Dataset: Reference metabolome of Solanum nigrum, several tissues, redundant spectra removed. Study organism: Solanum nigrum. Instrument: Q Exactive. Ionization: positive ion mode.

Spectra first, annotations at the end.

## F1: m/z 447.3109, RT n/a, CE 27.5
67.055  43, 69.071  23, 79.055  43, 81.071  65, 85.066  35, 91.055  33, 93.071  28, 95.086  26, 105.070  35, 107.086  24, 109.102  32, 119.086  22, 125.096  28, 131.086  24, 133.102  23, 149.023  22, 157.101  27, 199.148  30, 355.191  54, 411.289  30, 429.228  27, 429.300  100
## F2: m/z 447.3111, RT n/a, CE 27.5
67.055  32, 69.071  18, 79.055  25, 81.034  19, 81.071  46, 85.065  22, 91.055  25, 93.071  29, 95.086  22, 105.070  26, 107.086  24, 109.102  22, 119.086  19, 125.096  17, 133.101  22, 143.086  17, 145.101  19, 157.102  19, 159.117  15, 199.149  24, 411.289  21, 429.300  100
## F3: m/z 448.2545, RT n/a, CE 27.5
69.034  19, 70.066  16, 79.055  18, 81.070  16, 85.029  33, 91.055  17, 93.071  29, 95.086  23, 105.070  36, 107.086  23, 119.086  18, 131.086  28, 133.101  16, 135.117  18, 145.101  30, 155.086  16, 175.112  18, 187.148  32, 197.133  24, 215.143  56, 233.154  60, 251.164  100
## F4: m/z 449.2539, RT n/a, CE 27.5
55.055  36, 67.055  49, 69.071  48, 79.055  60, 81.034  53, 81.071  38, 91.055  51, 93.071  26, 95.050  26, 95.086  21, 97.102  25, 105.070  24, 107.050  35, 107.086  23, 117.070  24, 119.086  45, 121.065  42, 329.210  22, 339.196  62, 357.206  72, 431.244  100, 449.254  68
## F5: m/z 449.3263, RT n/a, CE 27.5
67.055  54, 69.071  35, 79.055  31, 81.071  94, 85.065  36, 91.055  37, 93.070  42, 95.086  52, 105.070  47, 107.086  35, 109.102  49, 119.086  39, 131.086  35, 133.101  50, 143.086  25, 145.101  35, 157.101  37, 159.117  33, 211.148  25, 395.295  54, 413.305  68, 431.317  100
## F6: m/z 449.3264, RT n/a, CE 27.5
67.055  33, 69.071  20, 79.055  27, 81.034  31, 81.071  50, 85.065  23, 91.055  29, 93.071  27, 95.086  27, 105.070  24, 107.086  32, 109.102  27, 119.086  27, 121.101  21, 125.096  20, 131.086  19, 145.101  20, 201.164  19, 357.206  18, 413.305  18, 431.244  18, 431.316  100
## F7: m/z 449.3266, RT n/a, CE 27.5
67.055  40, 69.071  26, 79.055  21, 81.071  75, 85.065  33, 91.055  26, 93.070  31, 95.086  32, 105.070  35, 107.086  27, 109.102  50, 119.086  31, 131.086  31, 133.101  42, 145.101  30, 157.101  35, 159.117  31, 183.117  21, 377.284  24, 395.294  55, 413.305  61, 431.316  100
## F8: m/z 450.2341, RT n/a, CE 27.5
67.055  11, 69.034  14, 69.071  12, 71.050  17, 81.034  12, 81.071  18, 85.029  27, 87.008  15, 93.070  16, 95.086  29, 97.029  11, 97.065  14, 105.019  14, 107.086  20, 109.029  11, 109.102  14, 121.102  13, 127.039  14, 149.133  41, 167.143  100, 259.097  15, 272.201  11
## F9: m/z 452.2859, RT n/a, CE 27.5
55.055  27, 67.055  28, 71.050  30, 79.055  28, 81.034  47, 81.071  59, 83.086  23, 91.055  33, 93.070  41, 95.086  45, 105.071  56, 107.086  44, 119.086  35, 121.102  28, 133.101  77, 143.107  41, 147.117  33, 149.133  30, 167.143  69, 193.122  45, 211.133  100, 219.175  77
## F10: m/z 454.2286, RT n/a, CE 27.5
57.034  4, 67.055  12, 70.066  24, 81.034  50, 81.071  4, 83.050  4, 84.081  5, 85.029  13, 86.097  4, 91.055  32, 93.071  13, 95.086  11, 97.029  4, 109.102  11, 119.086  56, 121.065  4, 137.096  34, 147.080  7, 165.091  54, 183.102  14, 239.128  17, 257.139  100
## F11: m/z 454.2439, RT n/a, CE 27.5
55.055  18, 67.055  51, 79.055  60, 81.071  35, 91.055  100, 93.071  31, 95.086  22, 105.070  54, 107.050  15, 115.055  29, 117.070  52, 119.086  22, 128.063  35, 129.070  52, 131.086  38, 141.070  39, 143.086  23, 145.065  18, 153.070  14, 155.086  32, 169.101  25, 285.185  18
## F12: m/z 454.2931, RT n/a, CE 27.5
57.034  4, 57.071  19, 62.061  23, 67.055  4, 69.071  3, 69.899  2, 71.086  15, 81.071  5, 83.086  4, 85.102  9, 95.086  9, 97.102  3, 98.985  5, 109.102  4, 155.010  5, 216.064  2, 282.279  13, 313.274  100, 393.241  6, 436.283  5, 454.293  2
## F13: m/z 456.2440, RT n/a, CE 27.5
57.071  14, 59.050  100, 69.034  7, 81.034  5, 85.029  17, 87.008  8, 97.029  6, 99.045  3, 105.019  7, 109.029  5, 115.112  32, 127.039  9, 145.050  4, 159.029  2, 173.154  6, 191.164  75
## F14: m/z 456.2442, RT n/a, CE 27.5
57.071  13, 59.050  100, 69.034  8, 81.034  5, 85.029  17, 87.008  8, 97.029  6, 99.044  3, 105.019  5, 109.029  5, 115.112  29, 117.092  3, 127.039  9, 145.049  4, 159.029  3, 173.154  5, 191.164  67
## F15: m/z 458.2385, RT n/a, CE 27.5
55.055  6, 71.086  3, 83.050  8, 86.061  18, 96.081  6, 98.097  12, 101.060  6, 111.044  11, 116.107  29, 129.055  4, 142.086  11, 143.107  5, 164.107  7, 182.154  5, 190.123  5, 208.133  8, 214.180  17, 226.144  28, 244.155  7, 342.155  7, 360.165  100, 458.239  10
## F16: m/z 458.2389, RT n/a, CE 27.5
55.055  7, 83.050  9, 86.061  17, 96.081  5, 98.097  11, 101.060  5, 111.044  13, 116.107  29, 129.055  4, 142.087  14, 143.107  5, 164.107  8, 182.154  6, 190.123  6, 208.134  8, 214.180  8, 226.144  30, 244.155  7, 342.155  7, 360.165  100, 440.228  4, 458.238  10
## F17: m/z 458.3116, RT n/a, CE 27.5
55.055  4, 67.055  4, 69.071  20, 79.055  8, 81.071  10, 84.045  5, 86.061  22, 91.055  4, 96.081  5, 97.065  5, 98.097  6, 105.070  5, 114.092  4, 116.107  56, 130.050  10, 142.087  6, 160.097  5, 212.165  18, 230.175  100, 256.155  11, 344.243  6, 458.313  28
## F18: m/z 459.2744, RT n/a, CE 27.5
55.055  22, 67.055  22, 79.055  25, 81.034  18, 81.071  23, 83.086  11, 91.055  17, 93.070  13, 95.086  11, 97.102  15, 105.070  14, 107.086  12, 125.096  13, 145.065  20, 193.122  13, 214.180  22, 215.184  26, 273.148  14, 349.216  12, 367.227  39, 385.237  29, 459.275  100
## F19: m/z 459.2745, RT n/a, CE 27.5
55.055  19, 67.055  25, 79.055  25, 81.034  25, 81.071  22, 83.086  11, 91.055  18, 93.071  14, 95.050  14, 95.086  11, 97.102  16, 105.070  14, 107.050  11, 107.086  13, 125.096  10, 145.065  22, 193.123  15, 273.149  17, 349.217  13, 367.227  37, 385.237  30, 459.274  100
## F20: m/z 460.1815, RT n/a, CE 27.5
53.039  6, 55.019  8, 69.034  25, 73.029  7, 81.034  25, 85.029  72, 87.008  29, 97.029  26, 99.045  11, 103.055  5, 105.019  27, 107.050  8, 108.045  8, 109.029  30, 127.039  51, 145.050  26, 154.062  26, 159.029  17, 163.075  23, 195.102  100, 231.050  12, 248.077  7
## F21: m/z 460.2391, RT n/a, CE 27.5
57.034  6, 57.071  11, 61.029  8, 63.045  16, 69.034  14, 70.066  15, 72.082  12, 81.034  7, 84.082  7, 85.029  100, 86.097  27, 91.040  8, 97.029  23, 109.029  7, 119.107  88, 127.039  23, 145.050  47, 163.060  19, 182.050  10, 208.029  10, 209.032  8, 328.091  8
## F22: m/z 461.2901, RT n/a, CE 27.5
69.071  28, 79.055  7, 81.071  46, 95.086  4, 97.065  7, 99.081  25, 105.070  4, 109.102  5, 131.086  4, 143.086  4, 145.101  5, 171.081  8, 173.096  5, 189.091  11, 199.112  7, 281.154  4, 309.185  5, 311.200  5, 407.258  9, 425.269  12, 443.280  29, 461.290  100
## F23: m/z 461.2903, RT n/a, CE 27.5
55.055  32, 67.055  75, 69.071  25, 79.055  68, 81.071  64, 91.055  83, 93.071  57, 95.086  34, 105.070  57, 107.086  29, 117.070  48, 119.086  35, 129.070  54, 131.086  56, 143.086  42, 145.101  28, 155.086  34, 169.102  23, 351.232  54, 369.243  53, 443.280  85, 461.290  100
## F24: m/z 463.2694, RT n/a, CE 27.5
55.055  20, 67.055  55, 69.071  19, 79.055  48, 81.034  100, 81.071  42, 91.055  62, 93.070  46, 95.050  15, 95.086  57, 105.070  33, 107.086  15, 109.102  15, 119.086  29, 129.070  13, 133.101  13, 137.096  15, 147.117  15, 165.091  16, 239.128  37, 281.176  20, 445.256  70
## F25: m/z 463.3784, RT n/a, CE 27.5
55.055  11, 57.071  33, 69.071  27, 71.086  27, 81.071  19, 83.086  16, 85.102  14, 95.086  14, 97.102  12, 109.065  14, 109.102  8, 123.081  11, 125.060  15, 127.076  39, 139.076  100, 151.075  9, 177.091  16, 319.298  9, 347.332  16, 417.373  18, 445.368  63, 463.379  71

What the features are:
F1 (447.3109): The ion is C27H43O5+. Class: Steroids and steroid derivatives.
Peaks:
- m/z 429.300 C27H41O4+ loss of H2O
- m/z 411.289 C27H39O3+ loss of 2 H2O
- m/z 199.148 C15H19+
- m/z 157.101 C12H13+
- m/z 149.023 C8H5O3+
- m/z 133.102 C10H13+
- m/z 131.086 C10H11+
- m/z 125.096 C8H13O+
- m/z 119.086 C9H11+
- m/z 109.102 C8H13+
- m/z 107.086 C8H11+
- m/z 105.070 C8H9+
- m/z 95.086 C7H11+
- m/z 93.071 C7H9+
- m/z 91.055 C7H7+
- m/z 85.066 C5H9O+
- m/z 81.071 C6H9+
- m/z 79.055 C6H7+
- m/z 69.071 C5H9+
- m/z 67.055 C5H7+
F2 (447.3111): The ion is C27H43O5+.
Peaks:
- m/z 429.300 C27H41O4+ loss of H2O
- m/z 411.289 C27H39O3+ loss of 2 H2O
- m/z 199.149 C15H19+
- m/z 159.117 C12H15+
- m/z 157.102 C12H13+
- m/z 145.101 C11H13+
- m/z 143.086 C11H11+
- m/z 133.101 C10H13+
- m/z 125.096 C8H13O+
- m/z 119.086 C9H11+
- m/z 109.102 C8H13+
- m/z 107.086 C8H11+
- m/z 105.070 C8H9+
- m/z 95.086 C7H11+
- m/z 93.071 C7H9+
- m/z 91.055 C7H7+
- m/z 85.065 C5H9O+
- m/z 81.071 C6H9+
- m/z 81.034 C5H5O+
- m/z 79.055 C6H7+
- m/z 69.071 C5H9+
- m/z 67.055 C5H7+
F3 (448.2545): Ion C21H38NO9+, likely [M+NH4]+ of C21H34O9; structure open.
Peaks:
- m/z 251.164 C15H23O3+ loss of C6H15NO6
- m/z 233.154 C15H21O2+
- m/z 215.143 C15H19O+
- m/z 197.133 C15H17+
- m/z 187.148 C14H19+
- m/z 175.112 C12H15O+
- m/z 155.086 C12H11+
- m/z 145.101 C11H13+
- m/z 135.117 C10H15+
- m/z 133.101 C10H13+
- m/z 131.086 C10H11+
- m/z 119.086 C9H11+
- m/z 107.086 C8H11+
- m/z 105.070 C8H9+
- m/z 95.086 C7H11+
- m/z 93.071 C7H9+
- m/z 91.055 C7H7+
- m/z 85.029 C4H5O2+
- m/z 81.070 C6H9+
- m/z 79.055 C6H7+
- m/z 69.034 C4H5O+
F4 (449.2539): The ion is C25H37O7+.
Peaks:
- m/z 449.254 precursor
- m/z 431.244 C25H35O6+ loss of H2O
- m/z 357.206 C22H29O4+ loss of C3H8O3
- m/z 339.196 C22H27O3+ loss of C3H10O4
- m/z 121.065 C8H9O+
- m/z 119.086 C9H11+
- m/z 117.070 C9H9+
- m/z 107.086 C8H11+
- m/z 107.050 C7H7O+
- m/z 105.070 C8H9+
- m/z 97.102 C7H13+
- m/z 95.086 C7H11+
- m/z 95.050 C6H7O+
- m/z 93.071 C7H9+
- m/z 91.055 C7H7+
- m/z 81.071 C6H9+
- m/z 81.034 C5H5O+
- m/z 79.055 C6H7+
- m/z 69.071 C5H9+
- m/z 67.055 C5H7+
- m/z 55.055 C4H7+
F5 (449.3263): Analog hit: cholic acid | CC(CCC(=O)O)C1CCC2C3C(O)CC4CC(O)CCC4(C)C3CC(O)C12C | [M+H-H2O]+ | delta +58.0419 | +C3H6O. 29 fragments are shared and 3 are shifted. That gives C27H45O5+. The scaffold is a hypothesis.
Peaks:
- m/z 431.317 C27H43O4+ loss of H2O
- m/z 413.305 C27H41O3+ loss of 2 H2O
- m/z 395.295 C27H39O2+ loss of 3 H2O
- m/z 159.117 C12H15+
- m/z 157.101 C12H13+
- m/z 145.101 C11H13+
- m/z 143.086 C11H11+
- m/z 133.101 C10H13+
- m/z 131.086 C10H11+
- m/z 119.086 C9H11+
- m/z 109.102 C8H13+
- m/z 107.086 C8H11+
- m/z 105.070 C8H9+
- m/z 95.086 C7H11+
- m/z 93.070 C7H9+
- m/z 91.055 C7H7+
- m/z 81.071 C6H9+
- m/z 79.055 C6H7+
- m/z 69.071 C5H9+
- m/z 67.055 C5H7+
F6 (449.3264): The ion is C27H45O5+.
Peaks:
- m/z 431.316 C27H43O4+ loss of H2O
- m/z 413.305 C27H41O3+ loss of 2 H2O
- m/z 201.164 C15H21+
- m/z 145.101 C11H13+
- m/z 131.086 C10H11+
- m/z 125.096 C8H13O+
- m/z 121.101 C9H13+
- m/z 119.086 C9H11+
- m/z 109.102 C8H13+
- m/z 107.086 C8H11+
- m/z 105.070 C8H9+
- m/z 95.086 C7H11+
- m/z 93.071 C7H9+
- m/z 91.055 C7H7+
- m/z 85.065 C5H9O+
- m/z 81.071 C6H9+
- m/z 81.034 C5H5O+
- m/z 79.055 C6H7+
- m/z 69.071 C5H9+
- m/z 67.055 C5H7+
F7 (449.3266): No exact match. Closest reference: 2alpha,3beta,12alpha,21,24(R),25-Hexahydroxylanost-8-ene, CC(C)(O)C(O)CCC(CO)C1CCC2(C)C3=C(CC(O)C12C)C1(C)CC(O)C(O)C(C)(C)C1CC3 ([M+H-H2O]+ 491.3731), shifted by -42.0470 (-C3H6). (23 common, 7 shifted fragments) That gives C27H45O5+. The formula is firmer than the structure.
Peaks:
- m/z 431.316 C27H43O4+ loss of H2O
- m/z 413.305 C27H41O3+ loss of 2 H2O
- m/z 395.294 C27H39O2+ loss of 3 H2O
- m/z 377.284 C27H37O+ loss of H8O4
- m/z 183.117 C14H15+
- m/z 159.117 C12H15+
- m/z 157.101 C12H13+
- m/z 145.101 C11H13+
- m/z 133.101 C10H13+
- m/z 131.086 C10H11+
- m/z 119.086 C9H11+
- m/z 109.102 C8H13+
- m/z 107.086 C8H11+
- m/z 105.070 C8H9+
- m/z 95.086 C7H11+
- m/z 93.070 C7H9+
- m/z 91.055 C7H7+
- m/z 81.071 C6H9+
- m/z 79.055 C6H7+
- m/z 69.071 C5H9+
- m/z 67.055 C5H7+
F8 (450.2341): Ion C20H36NO10+, likely [M+NH4]+ of C20H32O10; structure open.
Peaks:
- m/z 272.201 C18H26NO+ loss of C2H10O9
- m/z 167.143 C11H19O+
- m/z 149.133 C11H17+
- m/z 127.039 C6H7O3+
- m/z 121.102 C9H13+
- m/z 109.102 C8H13+
- m/z 109.029 C6H5O2+
- m/z 107.086 C8H11+
- m/z 105.019 C3H5O4+
- m/z 97.065 C6H9O+
- m/z 97.029 C5H5O2+
- m/z 95.086 C7H11+
- m/z 93.070 C7H9+
- m/z 87.008 C3H3O3+
- m/z 85.029 C4H5O2+
- m/z 81.071 C6H9+
- m/z 81.034 C5H5O+
- m/z 71.050 C4H7O+
- m/z 69.071 C5H9+
- m/z 69.034 C4H5O+
- m/z 67.055 C5H7+
F9 (452.2859): Ion C21H42NO9+, likely [M+NH4]+ of C21H38O9; structure open.
Peaks:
- m/z 219.175 C15H23O+
- m/z 211.133 C12H19O3+
- m/z 193.122 C12H17O2+
- m/z 167.143 C11H19O+
- m/z 149.133 C11H17+
- m/z 147.117 C11H15+
- m/z 143.107 C8H15O2+
- m/z 133.101 C10H13+
- m/z 121.102 C9H13+
- m/z 119.086 C9H11+
- m/z 107.086 C8H11+
- m/z 105.071 C8H9+
- m/z 95.086 C7H11+
- m/z 93.070 C7H9+
- m/z 91.055 C7H7+
- m/z 83.086 C6H11+
- m/z 81.071 C6H9+
- m/z 81.034 C5H5O+
- m/z 79.055 C6H7+
- m/z 71.050 C4H7O+
- m/z 67.055 C5H7+
- m/z 55.055 C4H7+
F10 (454.2286): The ion is C19H36NO11+.
Peaks:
- m/z 257.139 C13H21O5+ loss of C6H15NO6
- m/z 239.128 C13H19O4+
- m/z 183.102 C10H15O3+
- m/z 165.091 C10H13O2+
- m/z 147.080 C10H11O+
- m/z 137.096 C9H13O+
- m/z 121.065 C8H9O+
- m/z 119.086 C9H11+
- m/z 109.102 C8H13+
- m/z 95.086 C7H11+
- m/z 93.071 C7H9+
- m/z 91.055 C7H7+
- m/z 85.029 C4H5O2+
- m/z 81.034 C5H5O+
- m/z 67.055 C5H7+
F11 (454.2439): Ion C23H36NO8+, likely [M+NH4]+ of C23H32O8; structure open.
Peaks:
- m/z 285.185 C19H25O2+ loss of C4H11NO6
- m/z 169.101 C13H13+
- m/z 155.086 C12H11+
- m/z 153.070 C12H9+
- m/z 145.065 C10H9O+
- m/z 143.086 C11H11+
- m/z 141.070 C11H9+
- m/z 131.086 C10H11+
- m/z 129.070 C10H9+
- m/z 128.063 C10H8+•
- m/z 119.086 C9H11+
- m/z 117.070 C9H9+
- m/z 115.055 C9H7+
- m/z 107.050 C7H7O+
- m/z 105.070 C8H9+
- m/z 95.086 C7H11+
- m/z 93.071 C7H9+
- m/z 91.055 C7H7+
- m/z 81.071 C6H9+
- m/z 79.055 C6H7+
- m/z 67.055 C5H7+
- m/z 55.055 C4H7+
F12 (454.2931): Level 3: LPE 16:0 | C21H44NO7P | [M+H]+.
Peaks:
- m/z 454.293 precursor
- m/z 436.283 C21H43NO6P+ loss of H2O
- m/z 393.241 C19H38O6P+ loss of C2H7NO
- m/z 313.274 C19H37O3+ loss of C2H8NO4P
- m/z 282.279 C18H36NO+ loss of C3H9O6P
- m/z 155.010 C3H8O5P+
- m/z 98.985 H4O4P+
- m/z 95.086 C7H11+
- m/z 85.102 C6H13+
- m/z 83.086 C6H11+
- m/z 81.071 C6H9+
- m/z 71.086 C5H11+
- m/z 67.055 C5H7+
- m/z 62.061 C2H8NO+
- m/z 57.071 C4H9+
F13 (456.2440): Ion C19H38NO11+, likely [M+NH4]+ of C19H34O11; structure open.
Peaks:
- m/z 191.164 C10H23O3+
- m/z 173.154 C10H21O2+
- m/z 127.039 C6H7O3+
- m/z 115.112 C7H15O+
- m/z 109.029 C6H5O2+
- m/z 105.019 C3H5O4+
- m/z 97.029 C5H5O2+
- m/z 87.008 C3H3O3+
- m/z 85.029 C4H5O2+
- m/z 81.034 C5H5O+
- m/z 69.034 C4H5O+
- m/z 59.050 C3H7O+
- m/z 57.071 C4H9+
F14 (456.2442): Ion C19H38NO11+, likely [M+NH4]+ of C19H34O11; structure open. Class: Fatty Acyls.
Peaks:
- m/z 191.164 C10H23O3+
- m/z 173.154 C10H21O2+
- m/z 127.039 C6H7O3+
- m/z 115.112 C7H15O+
- m/z 109.029 C6H5O2+
- m/z 105.019 C3H5O4+
- m/z 97.029 C5H5O2+
- m/z 87.008 C3H3O3+
- m/z 85.029 C4H5O2+
- m/z 81.034 C5H5O+
- m/z 69.034 C4H5O+
- m/z 59.050 C3H7O+
- m/z 57.071 C4H9+
F15 (458.2385): The ion is C22H36NO9+.
Peaks:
- m/z 458.239 precursor
- m/z 360.165 C16H26NO8+ loss of C6H10O
- m/z 342.155 C16H24NO7+ loss of C6H12O2
- m/z 244.155 C12H22NO4+
- m/z 226.144 C12H20NO3+
- m/z 214.180 C12H24NO2+
- m/z 208.133 C12H18NO2+
- m/z 190.123 C12H16NO+
- m/z 182.154 C11H20NO+
- m/z 164.107 C10H14NO+
- m/z 143.107 C8H15O2+
- m/z 142.086 C7H12NO2+
- m/z 116.107 C6H14NO+
- m/z 111.044 C6H7O2+
- m/z 101.060 C5H9O2+
- m/z 98.097 C6H12N+
- m/z 96.081 C6H10N+
- m/z 86.061 C4H8NO+
- m/z 83.050 C5H7O+
- m/z 55.055 C4H7+
F16 (458.2389): The ion is C22H36NO9+.
Peaks:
- m/z 458.238 precursor
- m/z 440.228 C22H34NO8+ loss of H2O
- m/z 360.165 C16H26NO8+ loss of C6H10O
- m/z 342.155 C16H24NO7+ loss of C6H12O2
- m/z 244.155 C12H22NO4+
- m/z 226.144 C12H20NO3+
- m/z 214.180 C12H24NO2+
- m/z 208.134 C12H18NO2+
- m/z 190.123 C12H16NO+
- m/z 182.154 C11H20NO+
- m/z 164.107 C10H14NO+
- m/z 143.107 C8H15O2+
- m/z 142.087 C7H12NO2+
- m/z 129.055 C6H9O3+
- m/z 116.107 C6H14NO+
- m/z 111.044 C6H7O2+
- m/z 101.060 C5H9O2+
- m/z 98.097 C6H12N+
- m/z 96.081 C6H10N+
- m/z 86.061 C4H8NO+
- m/z 83.050 C5H7O+
- m/z 55.055 C4H7+
F17 (458.3116): The ion is C24H44NO7+.
Peaks:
- m/z 458.313 precursor
- m/z 344.243 C18H34NO5+ loss of C6H10O2
- m/z 256.155 C13H22NO4+
- m/z 230.175 C12H24NO3+
- m/z 212.165 C12H22NO2+
- m/z 160.097 C7H14NO3+
- m/z 142.087 C7H12NO2+
- m/z 130.050 C5H8NO3+
- m/z 116.107 C6H14NO+
- m/z 105.070 C8H9+
- m/z 98.097 C6H12N+
- m/z 97.065 C6H9O+
- m/z 96.081 C6H10N+
- m/z 91.055 C7H7+
- m/z 86.061 C4H8NO+
- m/z 84.045 C4H6NO+
- m/z 81.071 C6H9+
- m/z 79.055 C6H7+
- m/z 69.071 C5H9+
- m/z 67.055 C5H7+
F18 (459.2744): The ion is C27H39O6+.
Peaks:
- m/z 459.275 precursor
- m/z 385.237 C24H33O4+ loss of C3H6O2
- m/z 367.227 C24H31O3+ loss of C3H8O3
- m/z 349.216 C24H29O2+ loss of C3H10O4
- m/z 273.148 C17H21O3+ loss of C10H18O3
- m/z 193.122 C12H17O2+
- m/z 145.065 C10H9O+
- m/z 125.096 C8H13O+
- m/z 107.086 C8H11+
- m/z 105.070 C8H9+
- m/z 97.102 C7H13+
- m/z 95.086 C7H11+
- m/z 93.070 C7H9+
- m/z 91.055 C7H7+
- m/z 83.086 C6H11+
- m/z 81.071 C6H9+
- m/z 81.034 C5H5O+
- m/z 79.055 C6H7+
- m/z 67.055 C5H7+
- m/z 55.055 C4H7+
F19 (459.2745): The ion is C27H39O6+.
Peaks:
- m/z 459.274 precursor
- m/z 385.237 C24H33O4+ loss of C3H6O2
- m/z 367.227 C24H31O3+ loss of C3H8O3
- m/z 349.217 C24H29O2+ loss of C3H10O4
- m/z 273.149 C17H21O3+ loss of C10H18O3
- m/z 193.123 C12H17O2+
- m/z 145.065 C10H9O+
- m/z 125.096 C8H13O+
- m/z 107.086 C8H11+
- m/z 107.050 C7H7O+
- m/z 105.070 C8H9+
- m/z 97.102 C7H13+
- m/z 95.086 C7H11+
- m/z 95.050 C6H7O+
- m/z 93.071 C7H9+
- m/z 91.055 C7H7+
- m/z 83.086 C6H11+
- m/z 81.071 C6H9+
- m/z 81.034 C5H5O+
- m/z 79.055 C6H7+
- m/z 67.055 C5H7+
- m/z 55.055 C4H7+
F20 (460.1815): Ion C20H30NO11+, likely [M+NH4]+ of C20H26O11; structure open.
Peaks:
- m/z 248.077 C9H14NO7+
- m/z 231.050 C9H11O7+
- m/z 195.102 C11H15O3+
- m/z 163.075 C10H11O2+
- m/z 159.029 C6H7O5+
- m/z 154.062 C8H10O3+•
- m/z 145.050 C6H9O4+
- m/z 127.039 C6H7O3+
- m/z 109.029 C6H5O2+
- m/z 107.050 C7H7O+
- m/z 105.019 C3H5O4+
- m/z 103.055 C8H7+
- m/z 99.045 C5H7O2+
- m/z 97.029 C5H5O2+
- m/z 87.008 C3H3O3+
- m/z 85.029 C4H5O2+
- m/z 81.034 C5H5O+
- m/z 73.029 C3H5O2+
- m/z 69.034 C4H5O+
- m/z 55.019 C3H3O+
- m/z 53.039 C4H5+
Chance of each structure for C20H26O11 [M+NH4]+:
- C=CCc1cc(OC)c(OC2OC(COC(=O)CC(=O)O)C(O)C(O)C2O)c(OC)c1 (in silico) (11%)
- other (89%)
F21 (460.2391): The ion is C18H38NO12+.
Peaks:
- m/z 163.060 C6H11O5+
- m/z 145.050 C6H9O4+
- m/z 127.039 C6H7O3+
- m/z 119.107 C6H15O2+
- m/z 109.029 C6H5O2+
- m/z 97.029 C5H5O2+
- m/z 91.040 C3H7O3+
- m/z 85.029 C4H5O2+
- m/z 81.034 C5H5O+
- m/z 69.034 C4H5O+
- m/z 63.045 C2H7O2+
- m/z 61.029 C2H5O2+
- m/z 57.071 C4H9+
- m/z 57.034 C3H5O+
F22 (461.2901): The ion is C27H41O6+. Class: Steroids and steroid derivatives.
Peaks:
- m/z 461.290 precursor
- m/z 443.280 C27H39O5+ loss of H2O
- m/z 425.269 C27H37O4+ loss of 2 H2O
- m/z 407.258 C27H35O3+ loss of 3 H2O
- m/z 199.112 C14H15O+
- m/z 189.091 C12H13O2+
- m/z 173.096 C12H13O+
- m/z 171.081 C12H11O+
- m/z 145.101 C11H13+
- m/z 143.086 C11H11+
- m/z 131.086 C10H11+
- m/z 109.102 C8H13+
- m/z 105.070 C8H9+
- m/z 99.081 C6H11O+
- m/z 97.065 C6H9O+
- m/z 95.086 C7H11+
- m/z 81.071 C6H9+
- m/z 79.055 C6H7+
- m/z 69.071 C5H9+
F23 (461.2903): The ion is C27H41O6+.
Peaks:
- m/z 461.290 precursor
- m/z 443.280 C27H39O5+ loss of H2O
- m/z 369.243 C24H33O3+ loss of C3H8O3
- m/z 351.232 C24H31O2+ loss of C3H10O4
- m/z 169.102 C13H13+
- m/z 155.086 C12H11+
- m/z 145.101 C11H13+
- m/z 143.086 C11H11+
- m/z 131.086 C10H11+
- m/z 129.070 C10H9+
- m/z 119.086 C9H11+
- m/z 117.070 C9H9+
- m/z 107.086 C8H11+
- m/z 105.070 C8H9+
- m/z 95.086 C7H11+
- m/z 93.071 C7H9+
- m/z 91.055 C7H7+
- m/z 81.071 C6H9+
- m/z 79.055 C6H7+
- m/z 69.071 C5H9+
- m/z 67.055 C5H7+
- m/z 55.055 C4H7+
F24 (463.2694): The ion is C26H39O7+.
Peaks:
- m/z 281.176 C16H25O4+ loss of C10H14O3
- m/z 239.128 C13H19O4+
- m/z 165.091 C10H13O2+
- m/z 147.117 C11H15+
- m/z 137.096 C9H13O+
- m/z 133.101 C10H13+
- m/z 129.070 C10H9+
- m/z 119.086 C9H11+
- m/z 109.102 C8H13+
- m/z 107.086 C8H11+
- m/z 105.070 C8H9+
- m/z 95.086 C7H11+
- m/z 95.050 C6H7O+
- m/z 93.070 C7H9+
- m/z 91.055 C7H7+
- m/z 81.071 C6H9+
- m/z 81.034 C5H5O+
- m/z 79.055 C6H7+
- m/z 69.071 C5H9+
- m/z 67.055 C5H7+
- m/z 55.055 C4H7+
F25 (463.3784): The ion is C29H51O4+.
Peaks:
- m/z 463.379 precursor
- m/z 445.368 C29H49O3+ loss of H2O
- m/z 417.373 C28H49O2+ loss of CH2O2
- m/z 347.332 C24H43O+ loss of C5H8O3
- m/z 177.091 C11H13O2+
- m/z 151.075 C9H11O2+
- m/z 139.076 C8H11O2+
- m/z 127.076 C7H11O2+
- m/z 125.060 C7H9O2+
- m/z 123.081 C8H11O+
- m/z 109.102 C8H13+
- m/z 109.065 C7H9O+
- m/z 97.102 C7H13+
- m/z 95.086 C7H11+
- m/z 85.102 C6H13+
- m/z 83.086 C6H11+
- m/z 81.071 C6H9+
- m/z 71.086 C5H11+
- m/z 69.071 C5H9+
- m/z 57.071 C4H9+
- m/z 55.055 C4H7+
